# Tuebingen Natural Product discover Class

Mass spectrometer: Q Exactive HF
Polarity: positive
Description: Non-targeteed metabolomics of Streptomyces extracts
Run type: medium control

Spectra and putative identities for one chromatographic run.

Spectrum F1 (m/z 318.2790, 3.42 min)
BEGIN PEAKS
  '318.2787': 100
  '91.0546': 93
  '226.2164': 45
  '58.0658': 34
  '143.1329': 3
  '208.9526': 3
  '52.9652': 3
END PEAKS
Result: Ion C21H36NO+, likely [M]+ of C21H36NO; structure open. Likely class: Benzene and substituted derivatives.
Assigned peaks: 318.2787 = precursor; 226.2164 = C14H28NO+ (loss of C7H8); 91.0546 = C7H7+; 58.0658 = C3H8N+
Possible structures for C21H36NO [M]+ (probability): CC(=O)CCCCCCCCCC[N+](C)(C)Cc1ccccc1 (in silico) 0.23; something else 0.77

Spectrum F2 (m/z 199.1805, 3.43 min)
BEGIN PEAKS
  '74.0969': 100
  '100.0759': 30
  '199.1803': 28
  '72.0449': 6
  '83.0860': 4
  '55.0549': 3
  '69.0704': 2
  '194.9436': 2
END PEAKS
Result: Ion C11H23N2O+, likely [M+H]+ of C11H22N2O; structure open. Likely class: Organic carbonic acids and derivatives.
Assigned peaks: 199.1803 = precursor; 100.0759 = C5H10NO+ (loss of C6H13N); 83.0860 = C6H11+ (loss of C5H12N2O); 74.0969 = C4H12N+ (loss of C7H11NO); 72.0449 = C3H6NO+ (loss of C8H17N)
Possible structures for C11H22N2O [M+H]+ (probability): 3-cyclohexyl-1,1-diethylurea, CCN(CC)C(=O)NC1CCCCC1 0.20; something else 0.80

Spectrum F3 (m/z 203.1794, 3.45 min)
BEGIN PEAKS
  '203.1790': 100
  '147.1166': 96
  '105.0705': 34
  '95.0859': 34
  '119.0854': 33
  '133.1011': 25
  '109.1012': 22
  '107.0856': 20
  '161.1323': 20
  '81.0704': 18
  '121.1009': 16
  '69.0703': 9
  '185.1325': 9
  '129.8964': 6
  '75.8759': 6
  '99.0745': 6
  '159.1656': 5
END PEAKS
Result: Ion formula C15H23+; adduct and structure open.
Assigned peaks: 203.1790 = precursor; 161.1323 = C12H17+ (loss of C3H6); 147.1166 = C11H15+ (loss of C4H8); 133.1011 = C10H13+ (loss of C5H10); 121.1009 = C9H13+ (loss of C6H10); 119.0854 = C9H11+ (loss of C6H12); 109.1012 = C8H13+ (loss of C7H10); 107.0856 = C8H11+ (loss of C7H12); 105.0705 = C8H9+ (loss of C7H14); 95.0859 = C7H11+ (loss of C8H12); 81.0704 = C6H9+ (loss of C9H14); 69.0703 = C5H9+ (loss of C10H14)

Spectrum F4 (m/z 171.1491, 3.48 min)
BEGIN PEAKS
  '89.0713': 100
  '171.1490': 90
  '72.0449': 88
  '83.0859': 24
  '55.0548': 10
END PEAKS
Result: Ion C9H19N2O+, likely [M+H]+ of C9H18N2O; structure open.
Assigned peaks: 171.1490 = precursor; 89.0713 = C3H9N2O+ (loss of C6H10); 83.0859 = C6H11+ (loss of C3H8N2O); 72.0449 = C3H6NO+ (loss of C6H13N); 55.0548 = C4H7+ (loss of C5H12N2O)
Possible structures for C9H18N2O [M+H]+ (probability): 3-Cyclohexyl-1,1-dimethylurea, CN(C)C(=O)NC1CCCCC1 0.28; something else 0.72

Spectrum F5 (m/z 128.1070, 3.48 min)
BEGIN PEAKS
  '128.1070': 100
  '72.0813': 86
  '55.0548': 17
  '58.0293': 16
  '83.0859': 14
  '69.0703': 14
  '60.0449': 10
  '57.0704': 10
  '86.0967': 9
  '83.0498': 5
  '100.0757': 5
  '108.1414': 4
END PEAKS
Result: Ion formula C7H14NO+; adduct and structure open.
Assigned peaks: 128.1070 = precursor; 100.0757 = C5H10NO+ (loss of C2H4); 86.0967 = C5H12N+ (loss of C2H2O); 83.0859 = C6H11+ (loss of CH3NO); 83.0498 = C5H7O+ (loss of C2H7N); 72.0813 = C4H10N+ (loss of C3H4O); 69.0703 = C5H9+ (loss of C2H5NO); 60.0449 = C2H6NO+ (loss of C5H8); 58.0293 = C2H4NO+ (loss of C5H10); 57.0704 = C4H9+ (loss of C3H5NO); 55.0548 = C4H7+ (loss of C3H7NO)

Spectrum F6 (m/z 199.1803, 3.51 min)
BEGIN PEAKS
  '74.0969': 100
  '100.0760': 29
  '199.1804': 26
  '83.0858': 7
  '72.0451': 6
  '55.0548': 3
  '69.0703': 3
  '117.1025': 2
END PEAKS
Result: Ion C11H23N2O+, likely [M+H]+ of C11H22N2O; structure open. Likely class: Organic carbonic acids and derivatives.
Assigned peaks: 199.1804 = precursor; 100.0760 = C5H10NO+ (loss of C6H13N); 83.0858 = C6H11+ (loss of C5H12N2O); 74.0969 = C4H12N+ (loss of C7H11NO); 72.0451 = C3H6NO+ (loss of C8H17N)
Possible structures for C11H22N2O [M+H]+ (probability): 3-cyclohexyl-1,1-diethylurea, CCN(CC)C(=O)NC1CCCCC1 0.20; something else 0.80

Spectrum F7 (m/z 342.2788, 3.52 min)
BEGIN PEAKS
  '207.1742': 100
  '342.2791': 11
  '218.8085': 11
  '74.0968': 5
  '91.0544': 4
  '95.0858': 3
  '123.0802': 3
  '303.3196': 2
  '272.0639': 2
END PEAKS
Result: Ion formula C23H36NO+; adduct and structure open.
Assigned peaks: 342.2791 = precursor; 207.1742 = C14H23O+ (loss of C9H13N); 91.0544 = C7H7+; 74.0968 = C4H12N+

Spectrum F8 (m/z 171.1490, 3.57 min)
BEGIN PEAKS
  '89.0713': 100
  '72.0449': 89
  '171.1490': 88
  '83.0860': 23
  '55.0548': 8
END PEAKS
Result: Ion C9H19N2O+, likely [M+H]+ of C9H18N2O; structure open.
Assigned peaks: 171.1490 = precursor; 89.0713 = C3H9N2O+ (loss of C6H10); 83.0860 = C6H11+ (loss of C3H8N2O); 72.0449 = C3H6NO+ (loss of C6H13N); 55.0548 = C4H7+ (loss of C5H12N2O)
Possible structures for C9H18N2O [M+H]+ (probability): 3-Cyclohexyl-1,1-dimethylurea, CN(C)C(=O)NC1CCCCC1 0.28; something else 0.72

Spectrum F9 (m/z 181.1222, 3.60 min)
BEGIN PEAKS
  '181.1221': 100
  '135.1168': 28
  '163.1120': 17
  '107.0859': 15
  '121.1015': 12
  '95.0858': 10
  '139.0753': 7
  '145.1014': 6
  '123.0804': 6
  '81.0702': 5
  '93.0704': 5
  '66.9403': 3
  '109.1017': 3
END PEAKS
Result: Putatively Dihydroactinidiolide (C11H16O2, [M+H]+): CC1(C)CCCC2(C)OC(=O)C=C12. Class: Organoheterocyclic compounds > Benzofurans.
Assigned peaks: 181.1221 = precursor; 163.1120 = C11H15O+ (loss of H2O); 145.1014 = C11H13+ (loss of 2 H2O); 139.0753 = C8H11O2+ (loss of C3H6); 135.1168 = C10H15+ (loss of CH2O2); 123.0804 = C8H11O+ (loss of C3H6O); 121.1015 = C9H13+ (loss of C2H4O2); 109.1017 = C8H13+ (loss of C3H4O2); 107.0859 = C8H11+ (loss of C3H6O2); 95.0858 = C7H11+ (loss of C4H6O2); 93.0704 = C7H9+ (loss of C4H8O2); 81.0702 = C6H9+ (loss of C5H8O2)

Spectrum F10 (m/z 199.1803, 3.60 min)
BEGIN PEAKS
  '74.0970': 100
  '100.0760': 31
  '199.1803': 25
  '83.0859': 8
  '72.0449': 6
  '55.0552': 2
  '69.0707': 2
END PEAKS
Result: Ion C11H23N2O+, likely [M+H]+ of C11H22N2O; structure open. Likely class: Organic carbonic acids and derivatives.
Assigned peaks: 199.1803 = precursor; 100.0760 = C5H10NO+ (loss of C6H13N); 83.0859 = C6H11+ (loss of C5H12N2O); 74.0970 = C4H12N+ (loss of C7H11NO); 72.0449 = C3H6NO+ (loss of C8H17N)
Possible structures for C11H22N2O [M+H]+ (probability): 3-cyclohexyl-1,1-diethylurea, CCN(CC)C(=O)NC1CCCCC1 0.20; something else 0.80

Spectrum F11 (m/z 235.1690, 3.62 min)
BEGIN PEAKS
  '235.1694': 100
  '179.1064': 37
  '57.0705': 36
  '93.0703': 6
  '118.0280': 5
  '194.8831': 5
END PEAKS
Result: Ion C15H23O2+, likely [M+H]+ of C15H22O2; structure open.
Assigned peaks: 235.1694 = precursor; 179.1064 = C11H15O2+ (loss of C4H8); 93.0703 = C7H9+ (loss of C8H14O2); 57.0705 = C4H9+ (loss of C11H14O2)
Possible structures for C15H22O2 [M+H]+ (probability): 3,5-Ditert-butyl-4-hydroxybenzaldehyde, CC(C)(C)c1cc(C=O)cc(C(C)(C)C)c1O 0.44; 3,5-Di-tert-butylsalicylaldehyde, CC(C)(C)c1cc(C=O)c(O)c(C(C)(C)C)c1 0.06; something else 0.50

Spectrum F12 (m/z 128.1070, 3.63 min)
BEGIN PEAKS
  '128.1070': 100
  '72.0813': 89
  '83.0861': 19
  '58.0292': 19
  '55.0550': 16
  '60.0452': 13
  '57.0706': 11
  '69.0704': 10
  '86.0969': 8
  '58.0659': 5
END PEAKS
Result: Ion formula C7H14NO+; adduct and structure open.
Assigned peaks: 128.1070 = precursor; 86.0969 = C5H12N+ (loss of C2H2O); 83.0861 = C6H11+ (loss of CH3NO); 72.0813 = C4H10N+ (loss of C3H4O); 69.0704 = C5H9+ (loss of C2H5NO); 60.0452 = C2H6NO+ (loss of C5H8); 58.0659 = C3H8N+ (loss of C4H6O); 58.0292 = C2H4NO+ (loss of C5H10); 57.0706 = C4H9+ (loss of C3H5NO); 55.0550 = C4H7+ (loss of C3H7NO)

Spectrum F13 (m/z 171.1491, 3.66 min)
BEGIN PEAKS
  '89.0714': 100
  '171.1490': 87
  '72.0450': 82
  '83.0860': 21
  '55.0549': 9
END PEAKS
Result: Ion C9H19N2O+, likely [M+H]+ of C9H18N2O; structure open.
Assigned peaks: 171.1490 = precursor; 89.0714 = C3H9N2O+ (loss of C6H10); 83.0860 = C6H11+ (loss of C3H8N2O); 72.0450 = C3H6NO+ (loss of C6H13N); 55.0549 = C4H7+ (loss of C5H12N2O)
Possible structures for C9H18N2O [M+H]+ (probability): 3-Cyclohexyl-1,1-dimethylurea, CN(C)C(=O)NC1CCCCC1 0.28; something else 0.72

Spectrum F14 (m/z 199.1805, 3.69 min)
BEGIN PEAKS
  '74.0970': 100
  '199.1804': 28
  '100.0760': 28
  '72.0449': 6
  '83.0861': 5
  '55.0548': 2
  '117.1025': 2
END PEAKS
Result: Ion C11H23N2O+, likely [M+H]+ of C11H22N2O; structure open. Likely class: Organic carbonic acids and derivatives.
Assigned peaks: 199.1804 = precursor; 100.0760 = C5H10NO+ (loss of C6H13N); 83.0861 = C6H11+ (loss of C5H12N2O); 74.0970 = C4H12N+ (loss of C7H11NO); 72.0449 = C3H6NO+ (loss of C8H17N)
Possible structures for C11H22N2O [M+H]+ (probability): 3-cyclohexyl-1,1-diethylurea, CCN(CC)C(=O)NC1CCCCC1 0.20; something else 0.80

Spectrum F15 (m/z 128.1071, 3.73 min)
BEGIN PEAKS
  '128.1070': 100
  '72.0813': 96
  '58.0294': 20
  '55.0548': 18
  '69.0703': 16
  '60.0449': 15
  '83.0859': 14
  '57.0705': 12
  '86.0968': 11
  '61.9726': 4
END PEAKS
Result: Ion formula C7H14NO+; adduct and structure open.
Assigned peaks: 128.1070 = precursor; 86.0968 = C5H12N+ (loss of C2H2O); 83.0859 = C6H11+ (loss of CH3NO); 72.0813 = C4H10N+ (loss of C3H4O); 69.0703 = C5H9+ (loss of C2H5NO); 60.0449 = C2H6NO+ (loss of C5H8); 58.0294 = C2H4NO+ (loss of C5H10); 57.0705 = C4H9+ (loss of C3H5NO); 55.0548 = C4H7+ (loss of C3H7NO)

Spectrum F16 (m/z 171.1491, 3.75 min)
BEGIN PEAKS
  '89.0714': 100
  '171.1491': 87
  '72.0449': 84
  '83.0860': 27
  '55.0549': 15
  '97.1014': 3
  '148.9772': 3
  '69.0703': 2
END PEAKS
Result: Ion C9H19N2O+, likely [M+H]+ of C9H18N2O; structure open.
Assigned peaks: 171.1491 = precursor; 89.0714 = C3H9N2O+ (loss of C6H10); 83.0860 = C6H11+ (loss of C3H8N2O); 72.0449 = C3H6NO+ (loss of C6H13N); 55.0549 = C4H7+ (loss of C5H12N2O)
Possible structures for C9H18N2O [M+H]+ (probability): 3-Cyclohexyl-1,1-dimethylurea, CN(C)C(=O)NC1CCCCC1 0.28; something else 0.72

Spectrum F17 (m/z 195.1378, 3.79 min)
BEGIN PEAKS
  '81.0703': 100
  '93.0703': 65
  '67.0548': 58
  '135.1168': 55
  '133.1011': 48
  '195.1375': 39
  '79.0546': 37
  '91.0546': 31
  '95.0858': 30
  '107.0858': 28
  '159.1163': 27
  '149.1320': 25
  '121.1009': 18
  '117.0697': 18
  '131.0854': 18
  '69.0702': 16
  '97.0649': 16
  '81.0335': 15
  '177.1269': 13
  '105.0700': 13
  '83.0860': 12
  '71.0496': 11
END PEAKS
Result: Ion formula C12H19O2+; adduct and structure open.
Assigned peaks: 195.1375 = precursor; 177.1269 = C12H17O+ (loss of H2O); 159.1163 = C12H15+ (loss of 2 H2O); 149.1320 = C11H17+ (loss of CH2O2); 135.1168 = C10H15+ (loss of C2H4O2); 133.1011 = C10H13+ (loss of C2H6O2); 131.0854 = C10H11+ (loss of C2H8O2); 121.1009 = C9H13+ (loss of C3H6O2); 117.0697 = C9H9+ (loss of C3H10O2); 107.0858 = C8H11+ (loss of C4H8O2); 105.0700 = C8H9+ (loss of C4H10O2); 97.0649 = C6H9O+ (loss of C6H10O); 95.0858 = C7H11+ (loss of C5H8O2); 93.0703 = C7H9+ (loss of C5H10O2); 91.0546 = C7H7+ (loss of C5H12O2); 83.0860 = C6H11+ (loss of C6H8O2); 81.0703 = C6H9+ (loss of C6H10O2); 81.0335 = C5H5O+ (loss of C7H14O); 79.0546 = C6H7+ (loss of C6H12O2); 71.0496 = C4H7O+ (loss of C8H12O); 69.0702 = C5H9+ (loss of C7H10O2); 67.0548 = C5H7+ (loss of C7H12O2)

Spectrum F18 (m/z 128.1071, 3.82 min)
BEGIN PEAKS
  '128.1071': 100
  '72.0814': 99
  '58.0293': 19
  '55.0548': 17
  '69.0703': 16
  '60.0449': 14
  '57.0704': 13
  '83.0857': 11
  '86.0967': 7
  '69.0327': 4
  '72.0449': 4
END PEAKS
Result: Ion formula C7H14NO+; adduct and structure open.
Assigned peaks: 128.1071 = precursor; 86.0967 = C5H12N+ (loss of C2H2O); 83.0857 = C6H11+ (loss of CH3NO); 72.0814 = C4H10N+ (loss of C3H4O); 69.0703 = C5H9+ (loss of C2H5NO); 69.0327 = C4H5O+ (loss of C3H9N); 60.0449 = C2H6NO+ (loss of C5H8); 58.0293 = C2H4NO+ (loss of C5H10); 57.0704 = C4H9+ (loss of C3H5NO); 55.0548 = C4H7+ (loss of C3H7NO)

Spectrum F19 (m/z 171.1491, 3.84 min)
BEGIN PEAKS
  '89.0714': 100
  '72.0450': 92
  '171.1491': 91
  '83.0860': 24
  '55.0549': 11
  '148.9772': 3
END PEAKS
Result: Ion C9H19N2O+, likely [M+H]+ of C9H18N2O; structure open.
Assigned peaks: 171.1491 = precursor; 89.0714 = C3H9N2O+ (loss of C6H10); 83.0860 = C6H11+ (loss of C3H8N2O); 72.0450 = C3H6NO+ (loss of C6H13N); 55.0549 = C4H7+ (loss of C5H12N2O)
Possible structures for C9H18N2O [M+H]+ (probability): 3-Cyclohexyl-1,1-dimethylurea, CN(C)C(=O)NC1CCCCC1 0.28; something else 0.72

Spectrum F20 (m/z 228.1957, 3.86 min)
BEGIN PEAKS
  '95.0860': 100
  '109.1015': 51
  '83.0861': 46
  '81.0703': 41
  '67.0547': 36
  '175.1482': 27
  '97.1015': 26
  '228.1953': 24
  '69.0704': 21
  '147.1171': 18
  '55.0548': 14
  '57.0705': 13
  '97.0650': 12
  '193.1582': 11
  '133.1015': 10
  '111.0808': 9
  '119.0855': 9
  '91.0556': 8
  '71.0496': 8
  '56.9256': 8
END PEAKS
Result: Ion formula C13H26NO2+; adduct and structure open.
Assigned peaks: 228.1953 = precursor; 193.1582 = C13H21O+ (loss of H2O + NH3); 175.1482 = C13H19+ (loss of 2 H2O + NH3); 147.1171 = C11H15+ (loss of C2H11NO2); 133.1015 = C10H13+ (loss of C3H13NO2); 119.0855 = C9H11+ (loss of C4H15NO2); 111.0808 = C7H11O+ (loss of C6H15NO); 109.1015 = C8H13+ (loss of C5H13NO2); 97.1015 = C7H13+ (loss of C6H13NO2); 97.0650 = C6H9O+ (loss of C7H17NO); 95.0860 = C7H11+ (loss of C6H15NO2); 83.0861 = C6H11+ (loss of C7H15NO2); 81.0703 = C6H9+ (loss of C7H17NO2); 71.0496 = C4H7O+ (loss of C9H19NO); 69.0704 = C5H9+ (loss of C8H17NO2); 67.0547 = C5H7+ (loss of C8H19NO2); 57.0705 = C4H9+ (loss of C9H17NO2); 55.0548 = C4H7+ (loss of C9H19NO2)

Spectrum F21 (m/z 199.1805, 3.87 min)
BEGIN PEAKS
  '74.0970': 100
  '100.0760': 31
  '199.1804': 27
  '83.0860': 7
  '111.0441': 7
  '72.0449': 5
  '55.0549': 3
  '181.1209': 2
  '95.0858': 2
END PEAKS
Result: Ion C11H23N2O+, likely [M+H]+ of C11H22N2O; structure open. Likely class: Organic carbonic acids and derivatives.
Assigned peaks: 199.1804 = precursor; 100.0760 = C5H10NO+ (loss of C6H13N); 83.0860 = C6H11+ (loss of C5H12N2O); 74.0970 = C4H12N+ (loss of C7H11NO); 72.0449 = C3H6NO+ (loss of C8H17N)
Possible structures for C11H22N2O [M+H]+ (probability): 3-cyclohexyl-1,1-diethylurea, CCN(CC)C(=O)NC1CCCCC1 0.20; something else 0.80

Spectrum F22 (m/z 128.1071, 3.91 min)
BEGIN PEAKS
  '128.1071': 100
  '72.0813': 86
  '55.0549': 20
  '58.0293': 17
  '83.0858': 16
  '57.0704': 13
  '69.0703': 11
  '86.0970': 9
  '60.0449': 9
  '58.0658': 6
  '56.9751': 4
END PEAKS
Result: Ion formula C7H14NO+; adduct and structure open.
Assigned peaks: 128.1071 = precursor; 86.0970 = C5H12N+ (loss of C2H2O); 83.0858 = C6H11+ (loss of CH3NO); 72.0813 = C4H10N+ (loss of C3H4O); 69.0703 = C5H9+ (loss of C2H5NO); 60.0449 = C2H6NO+ (loss of C5H8); 58.0658 = C3H8N+ (loss of C4H6O); 58.0293 = C2H4NO+ (loss of C5H10); 57.0704 = C4H9+ (loss of C3H5NO); 55.0549 = C4H7+ (loss of C3H7NO)

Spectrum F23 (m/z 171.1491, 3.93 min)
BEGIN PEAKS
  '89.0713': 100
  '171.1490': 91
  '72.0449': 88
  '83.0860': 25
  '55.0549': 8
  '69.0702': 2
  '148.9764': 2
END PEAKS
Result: Ion C9H19N2O+, likely [M+H]+ of C9H18N2O; structure open.
Assigned peaks: 171.1490 = precursor; 89.0713 = C3H9N2O+ (loss of C6H10); 83.0860 = C6H11+ (loss of C3H8N2O); 72.0449 = C3H6NO+ (loss of C6H13N); 55.0549 = C4H7+ (loss of C5H12N2O)
Possible structures for C9H18N2O [M+H]+ (probability): 3-Cyclohexyl-1,1-dimethylurea, CN(C)C(=O)NC1CCCCC1 0.28; something else 0.72

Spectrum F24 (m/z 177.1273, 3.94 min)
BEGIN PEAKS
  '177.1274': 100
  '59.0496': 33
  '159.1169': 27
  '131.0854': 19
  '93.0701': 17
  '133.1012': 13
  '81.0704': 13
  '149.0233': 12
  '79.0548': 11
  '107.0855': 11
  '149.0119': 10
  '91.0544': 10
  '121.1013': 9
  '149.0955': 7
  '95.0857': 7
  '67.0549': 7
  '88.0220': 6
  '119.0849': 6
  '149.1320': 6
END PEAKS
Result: Ion formula C12H17O+; adduct and structure open.
Assigned peaks: 177.1274 = precursor; 159.1169 = C12H15+ (loss of H2O); 149.1320 = C11H17+ (loss of CO); 149.0955 = C10H13O+ (loss of C2H4); 133.1012 = C10H13+ (loss of C2H4O); 131.0854 = C10H11+ (loss of C2H6O); 121.1013 = C9H13+ (loss of C3H4O); 119.0849 = C9H11+ (loss of C3H6O); 107.0855 = C8H11+ (loss of C4H6O); 95.0857 = C7H11+ (loss of C5H6O); 93.0701 = C7H9+ (loss of C5H8O); 91.0544 = C7H7+ (loss of C5H10O); 81.0704 = C6H9+ (loss of C6H8O); 79.0548 = C6H7+ (loss of C6H10O); 67.0549 = C5H7+ (loss of C7H10O); 59.0496 = C3H7O+ (loss of C9H10)

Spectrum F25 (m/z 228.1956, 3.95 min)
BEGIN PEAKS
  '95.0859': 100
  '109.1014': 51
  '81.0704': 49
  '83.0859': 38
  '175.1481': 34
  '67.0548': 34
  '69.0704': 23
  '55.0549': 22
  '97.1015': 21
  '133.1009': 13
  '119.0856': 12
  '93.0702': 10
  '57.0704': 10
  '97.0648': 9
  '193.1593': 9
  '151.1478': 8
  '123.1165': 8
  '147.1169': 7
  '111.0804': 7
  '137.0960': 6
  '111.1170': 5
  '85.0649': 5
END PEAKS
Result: Ion formula C13H26NO2+; adduct and structure open.
Assigned peaks: 193.1593 = C13H21O+ (loss of H2O + NH3); 175.1481 = C13H19+ (loss of 2 H2O + NH3); 151.1478 = C11H19+ (loss of C2H7NO2); 147.1169 = C11H15+ (loss of C2H11NO2); 133.1009 = C10H13+ (loss of C3H13NO2); 123.1165 = C9H15+ (loss of C4H11NO2); 119.0856 = C9H11+ (loss of C4H15NO2); 111.1170 = C8H15+ (loss of C5H11NO2); 111.0804 = C7H11O+ (loss of C6H15NO); 109.1014 = C8H13+ (loss of C5H13NO2); 97.1015 = C7H13+ (loss of C6H13NO2); 97.0648 = C6H9O+ (loss of C7H17NO); 95.0859 = C7H11+ (loss of C6H15NO2); 93.0702 = C7H9+ (loss of C6H17NO2); 85.0649 = C5H9O+ (loss of C8H17NO); 83.0859 = C6H11+ (loss of C7H15NO2); 81.0704 = C6H9+ (loss of C7H17NO2); 69.0704 = C5H9+ (loss of C8H17NO2); 67.0548 = C5H7+ (loss of C8H19NO2); 57.0704 = C4H9+ (loss of C9H17NO2); 55.0549 = C4H7+ (loss of C9H19NO2)
